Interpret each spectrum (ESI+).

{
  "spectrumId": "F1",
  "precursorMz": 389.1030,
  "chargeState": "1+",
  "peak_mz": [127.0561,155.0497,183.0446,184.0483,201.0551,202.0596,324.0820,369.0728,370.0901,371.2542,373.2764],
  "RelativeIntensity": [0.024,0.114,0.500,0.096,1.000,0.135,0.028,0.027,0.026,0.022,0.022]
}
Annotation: Likely formula C23H16O6 ([M+H]+, ion C23H17O6+). Likely class: Naphthalenes. (p = 0.96). RT = 5.1 min.
Structure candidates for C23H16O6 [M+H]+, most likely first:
Pamoic acid, O=C(O)c1cc2ccccc2c(Cc2c(O)c(C(=O)O)cc3ccccc23)c1O, p=0.30
O=C(O)c1cc(Cc2cc(C(=O)O)c(O)c3ccccc23)c2ccccc2c1O, p=0.16
O=C(O)c1c(Cc2c(O)cc3ccccc3c2C(=O)O)c(O)cc2ccccc12, p=0.06
O=C(O)c1cc2ccccc2c(Cc2cc3ccccc3c(C(=O)O)c2O)c1O, p=0.06
other, p=0.42

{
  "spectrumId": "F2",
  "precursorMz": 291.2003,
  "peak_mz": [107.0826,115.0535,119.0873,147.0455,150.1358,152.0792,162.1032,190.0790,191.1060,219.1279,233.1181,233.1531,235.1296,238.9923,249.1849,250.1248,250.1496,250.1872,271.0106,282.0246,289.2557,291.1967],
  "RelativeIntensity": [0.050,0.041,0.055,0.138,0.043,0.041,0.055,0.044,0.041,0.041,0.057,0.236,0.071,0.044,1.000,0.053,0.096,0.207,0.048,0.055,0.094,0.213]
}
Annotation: Not annotated. RT = 5.6 min

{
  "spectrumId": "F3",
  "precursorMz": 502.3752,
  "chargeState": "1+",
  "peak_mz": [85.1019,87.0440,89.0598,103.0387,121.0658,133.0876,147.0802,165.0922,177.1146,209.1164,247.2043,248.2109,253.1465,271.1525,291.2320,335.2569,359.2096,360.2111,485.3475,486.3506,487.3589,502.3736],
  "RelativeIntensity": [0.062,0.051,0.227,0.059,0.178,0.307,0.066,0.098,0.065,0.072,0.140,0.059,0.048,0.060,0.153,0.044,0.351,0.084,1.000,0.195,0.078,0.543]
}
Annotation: Composition C27H52NO7+; not identified further. Likely class: Benzene and substituted derivatives. (p = 0.90). RT = 6.4 min

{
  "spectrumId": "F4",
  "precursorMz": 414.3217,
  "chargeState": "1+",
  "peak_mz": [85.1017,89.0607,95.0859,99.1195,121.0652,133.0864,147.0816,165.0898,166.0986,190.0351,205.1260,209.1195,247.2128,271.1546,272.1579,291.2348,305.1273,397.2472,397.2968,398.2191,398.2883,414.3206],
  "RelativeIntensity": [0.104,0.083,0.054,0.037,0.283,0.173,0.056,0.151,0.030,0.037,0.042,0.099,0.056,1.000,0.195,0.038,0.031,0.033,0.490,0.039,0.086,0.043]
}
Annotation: Likely formula C23H40O5 ([M+NH4]+, ion C23H44NO5+). (p = 0.92). RT = 6.5 min.
Structure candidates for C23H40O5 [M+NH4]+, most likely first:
CCCCCCC(C)(C)c1ccc(OCCOCCOCCOCCO)cc1, p=0.41
other, p=0.59

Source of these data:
Source: Homo sapiens
Instrument: maXis
Study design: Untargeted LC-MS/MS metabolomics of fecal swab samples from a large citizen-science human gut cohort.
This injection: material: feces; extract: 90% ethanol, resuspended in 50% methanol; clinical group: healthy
Project: AmericanGut3K dataset
Repository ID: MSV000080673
